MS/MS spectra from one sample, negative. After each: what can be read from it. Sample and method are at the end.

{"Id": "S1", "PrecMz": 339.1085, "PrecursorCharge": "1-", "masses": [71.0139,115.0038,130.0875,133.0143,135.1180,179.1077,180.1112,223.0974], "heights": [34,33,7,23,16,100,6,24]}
Tentative composition C16H19O8-. Energy setting: 27.5.
Fragment ions: 71.0139: C3H3O2- | 115.0038: C4H3O4- | 133.0143: C4H5O5- | 135.1180: C10H15- | 179.1077: C11H15O2- | 223.0974: C12H15O4-

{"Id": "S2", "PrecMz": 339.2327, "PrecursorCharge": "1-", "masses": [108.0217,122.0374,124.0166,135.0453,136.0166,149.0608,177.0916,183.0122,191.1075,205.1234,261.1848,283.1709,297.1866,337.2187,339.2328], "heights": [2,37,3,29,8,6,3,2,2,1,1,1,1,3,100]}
Ion C23H31O2-, likely [M-H]- of C23H32O2; structure open. Energy setting: 27.5.
Fragment ions: 122.0374: C7H6O2-• | 135.0453: C8H7O2- | 149.0608: C9H9O2- | 177.0916: C11H13O2- | 191.1075: C12H15O2- | 339.2328: precursor

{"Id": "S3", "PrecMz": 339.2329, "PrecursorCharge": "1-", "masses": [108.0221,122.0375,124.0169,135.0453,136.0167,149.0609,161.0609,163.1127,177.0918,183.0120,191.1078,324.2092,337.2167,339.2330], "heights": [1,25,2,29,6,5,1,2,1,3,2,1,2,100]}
Ion C23H31O2-, likely [M-H]- of C23H32O2; structure open. Energy setting: 27.5.
Fragment ions: 122.0375: C7H6O2-• | 135.0453: C8H7O2- | 149.0609: C9H9O2- | 163.1127: C11H15O- | 177.0918: C11H13O2- | 191.1078: C12H15O2- | 339.2330: precursor

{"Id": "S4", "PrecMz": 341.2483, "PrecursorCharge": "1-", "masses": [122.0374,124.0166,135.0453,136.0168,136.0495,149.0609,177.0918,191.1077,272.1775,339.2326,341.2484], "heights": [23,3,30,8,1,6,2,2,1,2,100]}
Ion C23H33O2-, likely [M-H]- of C23H34O2; structure open. Class: Phenols. Energy setting: 27.5.
Chance of each structure for C23H34O2 [M-H]-: 5-((8Z,11Z,14Z)-heptadeca-8,11,14-trien-1-yl)resorcinol, CCC=CCC=CCC=CCCCCCCCc1cc(O)cc(O)c1 8% | 3-heptadeca-8,11,14-trienylbenzene-1,2-diol, CCC=CCC=CCC=CCCCCCCCc1cccc(O)c1O 6% | not listed 86%
Fragment ions: 122.0374: C7H6O2-• | 135.0453: C8H7O2- | 149.0609: C9H9O2- | 177.0918: C11H13O2- | 191.1077: C12H15O2- | 341.2484: precursor

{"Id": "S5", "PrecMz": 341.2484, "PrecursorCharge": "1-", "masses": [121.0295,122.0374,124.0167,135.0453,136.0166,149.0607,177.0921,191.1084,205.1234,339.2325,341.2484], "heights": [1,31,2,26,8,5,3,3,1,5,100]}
Ion C23H33O2-, likely [M-H]- of C23H34O2; structure open. Class: Phenols. Energy setting: 27.5.
Chance of each structure for C23H34O2 [M-H]-: 5-((8Z,11Z,14Z)-heptadeca-8,11,14-trien-1-yl)resorcinol, CCC=CCC=CCC=CCCCCCCCc1cc(O)cc(O)c1 8% | 3-heptadeca-8,11,14-trienylbenzene-1,2-diol, CCC=CCC=CCC=CCCCCCCCc1cccc(O)c1O 6% | not listed 86%
Fragment ions: 122.0374: C7H6O2-• | 135.0453: C8H7O2- | 149.0607: C9H9O2- | 177.0921: C11H13O2- | 191.1084: C12H15O2- | 205.1234: C13H17O2- | 341.2484: precursor

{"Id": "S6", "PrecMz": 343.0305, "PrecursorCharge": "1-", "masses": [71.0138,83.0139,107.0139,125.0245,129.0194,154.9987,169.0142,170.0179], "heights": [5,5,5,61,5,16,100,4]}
Ion C13H11O11-, likely [M-H]- of C13H12O11; structure open. Energy setting: 27.5.
Chance of each structure for C13H12O11 [M-H]-: 5-O-Galloyl-1,4-galactarolactone, O=C(OC(C(=O)O)C1OC(=O)C(O)C1O)c1cc(O)c(O)c(O)c1 10% | 3-O-Galloyl-1,4-galactarolactone, O=C(OC1C(O)C(=O)OC1C(O)C(=O)O)c1cc(O)c(O)c(O)c1 7% | 2-O-Galloyl-1,4-galactarolactone, O=C(OC1C(=O)OC(C(O)C(=O)O)C1O)c1cc(O)c(O)c(O)c1 5% | not listed 78%
Fragment ions: 71.0138: C3H3O2- | 83.0139: C4H3O2- | 125.0245: C6H5O3- | 129.0194: C5H5O4- | 169.0142: C7H5O5-

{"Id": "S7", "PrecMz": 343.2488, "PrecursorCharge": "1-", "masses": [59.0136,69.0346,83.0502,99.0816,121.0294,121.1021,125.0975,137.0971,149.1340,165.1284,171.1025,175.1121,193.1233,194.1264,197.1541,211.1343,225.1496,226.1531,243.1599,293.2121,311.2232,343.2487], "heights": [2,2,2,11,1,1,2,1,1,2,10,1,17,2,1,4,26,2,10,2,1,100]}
Ion C19H35O5-, likely [M-H]- of C19H36O5; structure open. Energy setting: 27.5.
Chance of each structure for C19H36O5 [M-H]-: 9,13-dihydroxy-12-methoxyoctadec-10-enoic acid, CCCCCC(O)C(C=CC(O)CCCCCCCC(=O)O)OC 30% | 9,13-dihydroxy-10-methoxyoctadec-11-enoic acid, CCCCCC(O)C=CC(OC)C(O)CCCCCCCC(=O)O 5% | 12,13-dihydroxy-11-methoxy-9-octadecenoic acid, CCCCCC(O)C(O)C(C=CCCCCCCCC(=O)O)OC 4% | not listed 61%
Fragment ions: 59.0136: C2H3O2- | 69.0346: C4H5O- | 83.0502: C5H7O- | 99.0816: C6H11O- | 121.0294: C7H5O2- | 121.1021: C9H13- | 125.0975: C8H13O- | 137.0971: C9H13O- | 165.1284: C11H17O- | 171.1025: C9H15O3- | 211.1343: C12H19O3- | 225.1496: C13H21O3- | 243.1599: C13H23O4- | 293.2121: C18H29O3- (loss of CH6O2) | 311.2232: C18H31O4- (loss of CH4O) | 343.2487: precursor

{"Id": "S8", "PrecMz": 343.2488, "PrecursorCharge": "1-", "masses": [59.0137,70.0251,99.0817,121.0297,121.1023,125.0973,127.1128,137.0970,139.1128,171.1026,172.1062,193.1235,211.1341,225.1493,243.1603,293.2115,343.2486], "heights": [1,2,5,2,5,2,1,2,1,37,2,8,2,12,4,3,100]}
Ion C19H35O5-, likely [M-H]- of C19H36O5; structure open. Class: Fatty Acyls. Energy setting: 27.5.
Chance of each structure for C19H36O5 [M-H]-: 9,13-dihydroxy-12-methoxyoctadec-10-enoic acid, CCCCCC(O)C(C=CC(O)CCCCCCCC(=O)O)OC 30% | 9,13-dihydroxy-10-methoxyoctadec-11-enoic acid, CCCCCC(O)C=CC(OC)C(O)CCCCCCCC(=O)O 5% | 12,13-dihydroxy-11-methoxy-9-octadecenoic acid, CCCCCC(O)C(O)C(C=CCCCCCCCC(=O)O)OC 4% | not listed 61%
Fragment ions: 99.0817: C6H11O- | 121.0297: C7H5O2- | 121.1023: C9H13- | 125.0973: C8H13O- | 137.0970: C9H13O- | 171.1026: C9H15O3- | 211.1341: C12H19O3- | 225.1493: C13H21O3- | 243.1603: C13H23O4- | 343.2486: precursor

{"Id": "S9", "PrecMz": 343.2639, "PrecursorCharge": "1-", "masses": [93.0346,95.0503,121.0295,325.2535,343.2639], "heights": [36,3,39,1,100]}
Ion C23H35O2-, likely [M-H]- of C23H36O2; structure open. Energy setting: 27.5.
Fragment ions: 93.0346: C6H5O- | 95.0503: C6H7O- | 121.0295: C7H5O2- | 343.2639: precursor

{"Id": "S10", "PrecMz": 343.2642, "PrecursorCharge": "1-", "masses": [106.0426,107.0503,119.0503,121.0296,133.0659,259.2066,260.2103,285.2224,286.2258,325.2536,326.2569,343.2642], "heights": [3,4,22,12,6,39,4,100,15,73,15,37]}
Ion C23H35O2-, likely [M-H]- of C23H36O2; structure open. Class: Fatty Acyls. Energy setting: 27.5.
Fragment ions: 119.0503: C8H7O- | 121.0296: C7H5O2- | 133.0659: C9H9O- | 259.2066: C18H27O- (loss of C5H8O) | 285.2224: C20H29O- (loss of C3H6O) | 325.2536: C23H33O- (loss of H2O) | 343.2642: precursor

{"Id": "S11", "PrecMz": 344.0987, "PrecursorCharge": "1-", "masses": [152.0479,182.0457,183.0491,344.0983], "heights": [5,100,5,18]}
Ion C14H18NO9-, likely [M-H]- of C14H19NO9; structure open. Class: Organooxygen compounds. Energy setting: 27.5.
Fragment ions: 182.0457: C8H8NO4- | 344.0983: precursor

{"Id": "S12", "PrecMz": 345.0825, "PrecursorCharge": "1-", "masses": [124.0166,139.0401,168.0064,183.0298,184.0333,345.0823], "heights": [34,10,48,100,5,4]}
Ion C14H17O10-, likely [M-H]- of C14H18O10; structure open. Energy setting: 27.5.
Fragment ions: 124.0166: C6H4O3-• | 139.0401: C7H7O3- | 168.0064: C7H4O5-• | 183.0298: C8H7O5- | 345.0823: precursor

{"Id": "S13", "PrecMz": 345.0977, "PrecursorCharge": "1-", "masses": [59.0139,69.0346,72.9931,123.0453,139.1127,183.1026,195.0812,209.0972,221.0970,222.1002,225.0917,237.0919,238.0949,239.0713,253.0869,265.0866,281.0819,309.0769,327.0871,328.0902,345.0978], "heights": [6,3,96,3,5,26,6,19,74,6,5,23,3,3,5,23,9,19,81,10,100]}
Ion C18H17O7-, likely [M-H]- of C18H18O7; structure open. Energy setting: 27.5.
Fragment ions: 59.0139: C2H3O2- | 72.9931: C2HO3- | 195.0812: C14H11O- | 209.0972: C15H13O- | 221.0970: C16H13O- | 225.0917: C15H13O2- | 237.0919: C16H13O2- | 253.0869: C16H13O3- (loss of C2H4O4) | 265.0866: C17H13O3- (loss of CH4O4) | 281.0819: C17H13O4- (loss of CH2O2 + H2O) | 309.0769: C18H13O5- (loss of 2 H2O) | 327.0871: C18H15O6- (loss of H2O) | 345.0978: precursor

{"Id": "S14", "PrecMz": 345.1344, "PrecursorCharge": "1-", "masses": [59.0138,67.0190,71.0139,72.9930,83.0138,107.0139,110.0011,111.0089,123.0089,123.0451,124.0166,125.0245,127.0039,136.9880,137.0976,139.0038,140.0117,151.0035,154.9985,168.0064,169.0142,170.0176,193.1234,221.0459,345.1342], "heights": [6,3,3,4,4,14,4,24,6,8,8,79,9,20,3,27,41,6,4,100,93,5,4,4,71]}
Ion C19H21O6-, likely [M-H]- of C19H22O6; structure open. Energy setting: 27.5.
Fragment ions: 59.0138: C2H3O2- | 111.0089: C5H3O3- | 123.0451: C7H7O2- | 125.0245: C6H5O3- | 127.0039: C5H3O4- | 140.0117: C6H4O4-• | 168.0064: C7H4O5-• | 169.0142: C7H5O5- | 221.0459: C11H9O5- | 345.1342: precursor

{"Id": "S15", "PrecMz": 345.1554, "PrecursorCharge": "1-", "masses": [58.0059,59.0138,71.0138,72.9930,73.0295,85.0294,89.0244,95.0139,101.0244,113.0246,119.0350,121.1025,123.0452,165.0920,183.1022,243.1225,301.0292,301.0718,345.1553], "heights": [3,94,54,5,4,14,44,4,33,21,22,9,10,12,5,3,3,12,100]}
Ion C16H25O8-, likely [M-H]- of C16H26O8; structure open. Energy setting: 27.5.
Fragment ions: 59.0138: C2H3O2- | 71.0138: C3H3O2- | 72.9930: C2HO3- | 73.0295: C3H5O2- | 85.0294: C4H5O2- | 89.0244: C3H5O3- | 101.0244: C4H5O3- | 113.0246: C5H5O3- | 119.0350: C4H7O4- | 121.1025: C9H13- | 123.0452: C7H7O2- | 165.0920: C10H13O2- | 183.1022: C10H15O3- | 345.1553: precursor

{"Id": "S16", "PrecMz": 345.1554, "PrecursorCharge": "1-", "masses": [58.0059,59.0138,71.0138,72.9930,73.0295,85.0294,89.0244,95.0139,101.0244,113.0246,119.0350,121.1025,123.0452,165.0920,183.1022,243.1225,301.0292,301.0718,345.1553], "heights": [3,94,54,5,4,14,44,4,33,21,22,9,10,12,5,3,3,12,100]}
Ion C16H25O8-, likely [M-H]- of C16H26O8; structure open. Energy setting: 27.5.
Fragment ions: 59.0138: C2H3O2- | 71.0138: C3H3O2- | 72.9930: C2HO3- | 73.0295: C3H5O2- | 85.0294: C4H5O2- | 89.0244: C3H5O3- | 101.0244: C4H5O3- | 113.0246: C5H5O3- | 119.0350: C4H7O4- | 121.1025: C9H13- | 123.0452: C7H7O2- | 165.0920: C10H13O2- | 183.1022: C10H15O3- | 345.1553: precursor

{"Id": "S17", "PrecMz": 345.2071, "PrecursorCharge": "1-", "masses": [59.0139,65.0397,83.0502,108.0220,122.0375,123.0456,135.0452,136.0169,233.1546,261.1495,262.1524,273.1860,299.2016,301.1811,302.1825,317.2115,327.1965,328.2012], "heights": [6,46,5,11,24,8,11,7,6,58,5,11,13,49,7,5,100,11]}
The ion is C21H29O4-. Energy setting: 27.5.
Fragment ions: 59.0139: C2H3O2- | 65.0397: C5H5- | 83.0502: C5H7O- | 108.0220: C6H4O2-• | 122.0375: C7H6O2-• | 123.0456: C7H7O2- | 135.0452: C8H7O2- | 233.1546: C15H21O2- | 261.1495: C16H21O3- (loss of C5H8O) | 273.1860: C18H25O2- (loss of C3H4O2) | 299.2016: C20H27O2- (loss of CH2O2) | 301.1811: C19H25O3- (loss of C2H4O) | 327.1965: C21H27O3- (loss of H2O)

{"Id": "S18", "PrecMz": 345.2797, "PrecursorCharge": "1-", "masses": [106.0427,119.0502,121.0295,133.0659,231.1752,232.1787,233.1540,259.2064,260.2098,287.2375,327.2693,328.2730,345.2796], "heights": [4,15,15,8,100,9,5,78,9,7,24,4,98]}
Ion C23H37O2-, likely [M-H]- of C23H38O2; structure open. Energy setting: 27.5.
Chance of each structure for C23H38O2 [M-H]-: CCCCC1OC1CCCCCCCCCCCc1cccc(O)c1 (in silico) 12% | not listed 88%
Fragment ions: 119.0502: C8H7O- | 121.0295: C7H5O2- | 133.0659: C9H9O- | 231.1752: C16H23O- | 259.2064: C18H27O- (loss of C5H10O) | 287.2375: C20H31O- (loss of C3H6O) | 327.2693: C23H35O- (loss of H2O) | 345.2796: precursor

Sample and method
Study organism: Toxicodendron succedaneum
Instrument: Q Exactive
Project: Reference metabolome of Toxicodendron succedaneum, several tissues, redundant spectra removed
